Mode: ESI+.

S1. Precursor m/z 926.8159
605.550:100[C39H73O4+] 95.086:48[C7H11+] 81.070:45[C6H9+] 203.179:40[C15H23+] 287.237:39 91.055:37[C7H7+] 67.055:34[C5H7+] 627.533:32 119.086:32[C9H11+] 625.519:32[C41H69O4+]
What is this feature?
The ion is C59H108NO6+. RT = 1132 s

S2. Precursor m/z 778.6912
507.441:100[C32H59O4+] 81.070:90[C6H9+] 95.086:84[C7H11+] 69.071:73[C5H9+] 121.101:67[C9H13+] 83.086:65[C6H11+] 67.055:63[C5H7+] 535.471:60 521.455:57 109.101:56[C8H13+]
Which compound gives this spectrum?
The ion is C48H92NO6+. RT = 1070 s

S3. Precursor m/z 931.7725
931.770:100[C59H104NaO6+ (precursor)] 95.086:11[C7H11+] 81.070:9[C6H9+] 83.086:6[C6H11+] 67.055:6[C5H7+] 100.112:5 109.101:5[C8H13+] 627.531:5 69.071:4[C5H9+] 647.501:4[C41H68NaO4+]
Best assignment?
Tentative composition C59H104NaO6+. RT = 1128 s

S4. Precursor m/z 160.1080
72.045:100[C3H6NO+ loss of C3H8N2O] 98.985:43 143.081:22[C6H11N2O2+ loss of NH3] 142.098:20[C6H12N3O+ loss of H2O] 142.122:20 84.081:19[C5H10N+ loss of CH4N2O2] 116.968:12 114.103:12[C5H12N3+ loss of CH2O2] 71.061:9[C3H7N2+ loss of C3H7NO2] 89.072:8[C3H9N2O+ loss of C3H5NO]
Which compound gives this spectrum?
The ion is C6H14N3O2+. RT = 1282 s

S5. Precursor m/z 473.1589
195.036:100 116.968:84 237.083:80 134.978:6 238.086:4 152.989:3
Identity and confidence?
Unassigned. RT = 1250 s

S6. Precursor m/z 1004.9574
95.086:100[C7H11+] 705.677:90[C46H89O4+] 731.690:78 81.071:67[C6H9+] 83.086:61[C6H11+] 97.102:56[C7H13+] 71.086:54[C5H11+] 109.101:49[C8H13+] 85.102:49[C6H13+] 745.703:47
What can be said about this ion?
triacylglycerol; TG 61:1; C64H122O6; [M+NH4]+. RT = 1220 s

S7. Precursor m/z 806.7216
95.086:100[C7H11+] 535.472:81[C34H63O4+] 81.070:78[C6H9+] 69.071:57[C5H9+] 83.086:53[C6H11+] 67.055:50[C5H7+] 109.102:49[C8H13+] 523.528:48 184.073:48[C9H12O4+•] 97.102:39[C7H13+]
Identity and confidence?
Level 4: C50H96NO6+. RT = 1079 s

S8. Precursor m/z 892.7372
81.070:100[C6H9+] 95.086:78[C7H11+] 67.055:77[C5H7+] 93.070:46[C7H9+] 109.101:39[C8H13+] 69.071:37[C5H9+] 91.055:37[C7H7+] 79.055:36[C6H7+] 573.487:33[C37H65O4+] 121.101:32[C9H13+]
Best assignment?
Likely formula C57H94O6 ([M+NH4]+, ion C57H98NO6+). Class: Glycerolipids. RT = 1052 s

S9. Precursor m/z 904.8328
81.070:100[C6H9+] 95.086:80[C7H11+] 604.534:70[C38H70NO4+] 67.055:61[C5H7+] 83.086:60[C6H11+] 69.071:57[C5H9+] 605.542:48 603.528:46 109.101:42[C8H13+] 602.520:42
Identity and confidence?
The ion is C57H110NO6+. RT = 1125 s

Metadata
Source: Homo sapiens
Instrument: Q-Exactive MS
Study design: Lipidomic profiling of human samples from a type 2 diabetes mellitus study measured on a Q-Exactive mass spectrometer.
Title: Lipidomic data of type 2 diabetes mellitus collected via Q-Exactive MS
